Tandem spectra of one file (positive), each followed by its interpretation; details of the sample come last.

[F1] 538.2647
> 538.2638, 999 (C27H40NO10+ precursor)
> 266.1018, 557 (C13H16NO5+)
> 222.1121, 122 (C12H16NO3+)
> 340.1752, 78 (C17H26NO6+ loss of C10H14O4)
> 248.0914, 65 (C13H14NO4+)
> 208.0963, 55 (C11H14NO3+)
> 464.1914, 49 (C23H30NO9+ loss of C4H10O)
> 312.1227, 47
> 322.1638, 40 (C17H24NO5+)
> 296.1856, 22
Interpretation: Level 4: C27H40NO10+. Retention 323 s.

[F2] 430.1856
> 121.0648, 999 (C8H9O+)
> 430.1804, 230 (C23H28NO7+ precursor)
> 266.1382, 201 (C14H20NO4+ loss of C9H8O3)
> 370.1642, 190 (C21H24NO5+ loss of C2H4O2)
> 386.1955, 187 (C22H28NO5+ loss of CO2)
> 328.1172, 63 (C18H18NO5+ loss of C5H10O2)
> 398.1592, 49 (C22H24NO6+ loss of CH4O)
> 210.0757, 48 (C10H12NO4+)
> 354.1694, 39
> 329.1249, 38
Interpretation: Best ion formula, uncertain: C23H28NO7+. Retention 294 s.

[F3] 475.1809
> 151.0387, 999 (C8H7O3+)
> 211.0598, 326 (C10H11O5+)
> 229.1066, 249 (C11H17O5+)
> 57.0706, 249 (C4H9+)
> 193.0494, 225 (C10H9O4+)
> 127.0390, 161 (C6H7O3+)
> 247.1173, 140 (C11H19O6+)
> 85.0652, 84 (C5H9O+)
> 97.0287, 77 (C5H5O2+)
> 109.0285, 65 (C6H5O2+)
> 95.0494, 64 (C6H7O+)
> 85.0288, 53 (C4H5O2+)
> 123.0440, 52 (C7H7O2+)
> 145.0493, 51 (C6H9O4+)
> 279.0977, 39
> 229.0729, 37
> 103.0758, 35
> 81.0342, 30
Interpretation: Ion C21H31O12+, likely [M+H]+ of C21H30O12; structure open. Likely class: Saccharolipids. Retention 323 s.

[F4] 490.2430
> 490.2436, 999 (C26H36NO8+ precursor)
> 250.1068, 674 (C13H16NO4+)
> 206.1172, 182 (C12H16NO2+)
> 232.0964, 83 (C13H14NO3+)
> 167.0700, 68 (C9H11O3+)
> 324.1796, 62 (C17H26NO5+ loss of C9H10O3)
> 192.1015, 61 (C11H14NO2+)
> 306.1694, 59 (C17H24NO4+ loss of C9H12O4)
> 135.0438, 58 (C8H7O2+)
> 280.0811, 45 (C13H14NO6+)
> 384.1433, 42
> 280.1899, 38 (C16H26NO3+)
> 204.1016, 21
Interpretation: Precursor ion composition C26H36NO8+; no structure assigned. Retention 323 s.

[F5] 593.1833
> 593.1827, 999 (C26H34NaO14+ precursor)
> 431.1306, 960 (C20H24NaO9+ loss of C6H10O5)
> 399.1043, 343 (C19H20NaO8+ loss of C7H14O6)
> 413.1199, 138 (C20H22NaO8+ loss of C6H12O6)
> 415.1358, 102 (C20H24NaO8+ loss of C6H10O6)
> 265.0677, 56 (C11H14NaO6+)
> 203.0522, 38
Interpretation: Ion C26H34NaO14+, likely [M+Na]+ of C26H34O14; structure open. Retention 298 s.
Ranked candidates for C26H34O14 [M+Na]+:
- 2''-Methoxy-(S)-oleuropein, CC=C1C(OC2OC(CO)C(O)C(O)C2O)OC=C(C(=O)OC)C1CC(=O)OCC(OC)c1ccc(O)c(O)c1 (0.24)
- not listed (0.76)

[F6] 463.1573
> 431.1306, 999 (C20H24NaO9+ loss of CH4O)
> 463.1566, 986 (C21H28NaO10+ precursor)
> 403.1356, 331 (C19H24NaO8+ loss of C2H4O2)
> 399.1045, 107
> 265.0679, 93 (C11H14NaO6+ loss of C10H14O4)
> 237.0728, 55 (C10H14NaO5+)
> 371.1112, 37
Interpretation: Ion C21H28NaO10+, likely [M+Na]+ of C21H28O10; structure open. Retention 320 s.
Ranked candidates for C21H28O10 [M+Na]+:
- COC(=O)C1=COC(C)C(C(O)OC)C1CC(=O)OCC(OC)c1ccc(O)c(O)c1 (in silico) (0.07)
- COc1cc(C(O)C(CO)Oc2c(OC)cc(C(O)C(O)CO)cc2OC)ccc1O (0.04)
- not listed (0.89)

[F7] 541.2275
> 123.1168, 999 (C9H15+)
> 151.0390, 271 (C8H7O3+)
> 81.0703, 249 (C6H9+)
> 319.1530, 205 (C18H23O5+)
> 165.0547, 127 (C9H9O3+)
> 137.0601, 113 (C8H9O2+)
> 193.0501, 95 (C10H9O4+)
> 107.0496, 75 (C7H7O+)
> 169.1229, 66 (C10H17O2+)
> 151.1116, 61 (C10H15O+)
> 333.1719, 56
> 379.1746, 54 (C20H27O7+ loss of C6H10O5)
> 123.0445, 47 (C7H7O2+)
> 505.2120, 47
> 95.0498, 44 (C6H7O+)
> 187.1336, 43
> 100.1129, 42
> 95.0859, 40 (C7H11+)
> 67.0550, 40
> 175.0393, 39
> 211.0602, 37
> 109.0285, 35
> 269.1486, 34
> 141.0063, 31
> 109.9663, 31
Interpretation: Composition C26H37O12+; not identified further. Retention 326 s.

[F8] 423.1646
> 165.0543, 999 (C9H9O3+)
> 331.1168, 292 (C18H19O6+ loss of C3H8O3)
> 151.0387, 182 (C8H7O3+)
> 199.0960, 102 (C10H15O4+)
Interpretation: Composition C21H27O9+; not identified further. Retention 316 s.

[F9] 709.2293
> 709.2287, 999 (C31H42NaO17+ precursor)
> 363.0893, 544 (C12H20NaO11+)
> 365.1045, 430 (C12H22NaO11+)
> 369.1281, 126 (C28H17O+)
> 385.1252, 122 (C19H22NaO7+)
> 347.0940, 113 (C12H20NaO10+)
> 121.0648, 110 (C8H9O+)
> 353.0990, 89 (C18H18NaO6+)
> 165.0544, 80 (C9H9O3+)
> 637.0762, 73
> 531.2058, 59
> 166.0099, 59
> 229.8327, 56
> 267.2673, 55
> 277.2797, 55
> 98.8559, 52
> 58.9823, 43
Interpretation: [M+Na]+ of C31H42O17. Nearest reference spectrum Excelside b, CC=C1C(OC2OC(COC3OC(CO)C(O)C(O)C3O)C(O)C(O)C2O)OC=C(C(=O)OC)C1CC(=O)OCCc1ccc(O)cc1; the fit is partial, so an isomer is as likely. Retention 294 s.

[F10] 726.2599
> 167.0700, 999 (C9H11O3+)
> 301.1065, 317 (C17H17O5+)
> 107.0492, 298 (C7H7O+)
> 185.0806, 172 (C9H13O4+)
> 123.0440, 152 (C7H7O2+)
> 149.0596, 102 (C9H9O2+)
> 319.1167, 85 (C17H19O6+)
> 125.0596, 79 (C7H9O2+)
> 95.0494, 59 (C6H7O+)
> 283.0966, 44 (C17H15O4+)
> 121.0649, 42 (C8H9O+)
> 137.0597, 37
Interpretation: Ion C33H44NO17+, likely [M+NH4]+ of C33H40O17; structure open. Retention 295 s.

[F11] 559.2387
> 123.1169, 999 (C9H15+)
> 151.0388, 992 (C8H7O3+)
> 169.1221, 640 (C10H17O2+)
> 137.0595, 633 (C8H9O2+)
> 187.1326, 518 (C10H19O3+)
> 211.0598, 467 (C10H11O5+)
> 331.1745, 319 (C16H27O7+)
> 81.0704, 319 (C6H9+)
> 193.0492, 247 (C10H9O4+)
> 138.0629, 235
> 151.1116, 219 (C10H15O+)
> 127.0390, 135 (C6H7O3+)
> 295.1539, 125 (C16H23O5+)
> 313.1638, 119 (C16H25O6+)
> 165.0545, 115 (C9H9O3+)
> 109.0286, 101 (C6H5O2+)
> 95.0496, 72 (C6H7O+)
> 95.0858, 70 (C7H11+)
> 97.1015, 64 (C7H13+)
> 123.0440, 59 (C7H7O2+)
> 67.0548, 51 (C5H7+)
> 319.1536, 49 (C18H23O5+)
> 141.1271, 45 (C9H17O+)
> 85.0288, 43 (C4H5O2+)
> 93.0701, 41 (C7H9+)
> 229.0698, 38
> 225.0747, 34
> 333.1697, 33
> 167.0703, 31
Interpretation: Ion C26H39O13+, likely [M+H]+ of C26H38O13; structure open. Retention 325 s.

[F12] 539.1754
> 165.0544, 999 (C9H9O3+)
> 151.0387, 498 (C8H7O3+)
> 225.0752, 169 (C11H13O5+)
> 193.0492, 125 (C10H9O4+)
> 123.0441, 77 (C7H7O2+)
> 183.0649, 59 (C9H11O4+)
> 153.0543, 54 (C8H9O3+)
> 285.0752, 53 (C16H13O5+)
> 95.0495, 37
> 211.0595, 36
> 317.1019, 36
> 207.0647, 35
Interpretation: Composition C25H31O13+; not identified further. Likely class: Prenol lipids. Retention 300 s.

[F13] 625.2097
> 625.2090, 999 (C27H38NaO15+ precursor)
> 463.1563, 869 (C21H28NaO10+ loss of C6H10O5)
> 445.1458, 749 (C21H26NaO9+ loss of C6H12O6)
> 431.1302, 308 (C20H24NaO9+ loss of C7H14O6)
> 427.1308, 75
> 413.1209, 58 (C20H22NaO8+)
> 221.0770, 48
> 247.0570, 44 (C11H12NaO5+)
> 265.0680, 42 (C11H14NaO6+)
> 607.1981, 35 (C27H36NaO14+ loss of H2O)
> 447.1639, 28
Interpretation: Ion C27H38NaO15+, likely [M+Na]+ of C27H38O15; structure open. Retention 316 s.
Ranked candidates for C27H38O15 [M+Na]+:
- CC=C1C(OC2OC(CO)C(O)C(O)C2O)OC=C(C(=O)OC)C1CC(=O)OCC(C(=O)O)C1CCC(C)C1C(=O)O (0.32)
- not listed (0.68)

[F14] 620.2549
> 165.0544, 999 (C9H9O3+)
> 331.1169, 674 (C18H19O6+)
> 199.0961, 446 (C10H15O4+)
> 151.0388, 369 (C8H7O3+)
> 193.0492, 200 (C10H9O4+)
> 225.0753, 189 (C11H13O5+)
> 391.1378, 105
> 207.0651, 53 (C11H11O4+)
> 373.1268, 51
> 175.0388, 39
> 405.1529, 36
Interpretation: Ion C27H42NO15+, likely [M+NH4]+ of C27H38O15; structure open. Retention 316 s.
Ranked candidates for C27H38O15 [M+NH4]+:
- CC=C1C(OC2OC(CO)C(O)C(O)C2O)OC=C(C(=O)OC)C1CC(=O)OCC(C(=O)O)C1CCC(C)C1C(=O)O (0.38)
- not listed (0.62)

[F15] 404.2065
> 404.2064, 999 (C22H30NO6+ precursor)
> 164.0703, 390 (C9H10NO2+)
> 330.1330, 164 (C18H20NO5+ loss of C4H10O)
> 238.1433, 163 (C13H20NO3+ loss of C9H10O3)
> 167.0701, 124 (C9H11O3+)
> 135.0440, 107 (C8H7O2+)
> 120.0808, 83 (C8H10N+)
> 146.0597, 56 (C9H8NO+)
> 298.1068, 37
> 302.1371, 26 (C17H20NO4+ loss of C5H10O2)
> 220.1334, 21 (C13H18NO2+ loss of C9H12O4)
> 106.0657, 16 (C7H8N+)
> 372.1794, 15
Interpretation: Composition C22H30NO6+; not identified further. Retention 319 s.

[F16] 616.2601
> 165.0544, 999 (C9H9O3+)
> 225.0751, 539 (C11H13O5+)
> 151.0389, 336 (C8H7O3+)
> 193.0488, 159 (C10H9O4+)
> 153.0544, 136 (C8H9O3+)
> 317.1018, 101 (C17H17O6+)
> 211.0605, 78 (C10H11O5+)
> 167.0704, 70 (C9H11O3+)
> 243.0858, 66 (C11H15O6+)
> 207.0646, 63 (C11H11O4+)
> 359.1114, 59
> 135.0438, 47 (C8H7O2+)
> 285.0756, 45 (C16H13O5+)
> 584.2213, 41
> 345.0936, 32
Interpretation: Ion C28H42NO14+, likely [M+NH4]+ of C28H38O14; structure open. Likely class: Prenol lipids. Retention 298 s.

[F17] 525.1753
> 165.0544, 999 (C9H9O3+)
> 301.1067, 894 (C17H17O5+)
> 283.0961, 632 (C17H15O4+)
> 287.0908, 268 (C16H15O5+)
> 269.0803, 218 (C16H13O4+)
> 255.1012, 156 (C16H15O3+)
> 451.1394, 155 (C25H23O8+ loss of C3H6O2)
> 271.0951, 151 (C16H15O4+)
> 265.0857, 151 (C17H13O3+)
> 177.0545, 145 (C10H9O3+)
> 525.1680, 127
> 483.1651, 106 (C26H27O9+ loss of C2H2O)
> 285.0757, 102 (C16H13O5+)
> 259.0964, 83 (C15H15O4+)
> 121.0648, 79 (C8H9O+)
> 151.0388, 77 (C8H7O3+)
> 191.0701, 75 (C11H11O3+)
> 257.0808, 75 (C15H13O4+)
> 179.0702, 72 (C10H11O3+)
> 253.0856, 71 (C16H13O3+)
> 319.1173, 63 (C17H19O6+)
> 465.1533, 62 (C26H25O8+ loss of C2H4O2)
> 223.0750, 61 (C15H11O2+)
> 251.0690, 61 (C16H11O3+)
> 201.0545, 58 (C12H9O3+)
> 241.0853, 57 (C15H13O3+)
> 147.0438, 55 (C9H7O2+)
> 268.0724, 51
> 433.1259, 50 (C25H21O7+ loss of C3H8O3)
> 273.1136, 50
> 507.1628, 45 (C28H27O9+ loss of H2O)
> 237.0905, 45 (C16H13O2+)
> 286.0813, 44
> 447.1425, 40 (C26H23O7+ loss of C2H6O3)
> 161.0595, 38
> 493.1509, 36
Interpretation: Best ion formula, uncertain: C28H29O10+. Retention 313 s.

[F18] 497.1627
> 497.1619, 999 (C21H30NaO12+ precursor)
> 339.1407, 357 (C15H24NaO7+ loss of C6H6O5)
> 251.0520, 291 (C10H12NaO6+)
> 453.1722, 161 (C20H30NaO10+ loss of CO2)
> 269.0991, 78 (C11H18NaO6+)
> 233.0416, 77 (C10H10NaO5+)
> 287.1099, 76 (C11H20NaO7+)
> 207.0627, 72 (C9H12NaO4+)
> 181.0103, 30 (C6H6NaO5+)
> 479.1546, 24
Interpretation: Ion C21H30NaO12+, likely [M+Na]+ of C21H30O12; structure open. Retention 323 s.

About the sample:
Source: Olea europaea
Mass spectrometer: Orbitrap Fusion
Run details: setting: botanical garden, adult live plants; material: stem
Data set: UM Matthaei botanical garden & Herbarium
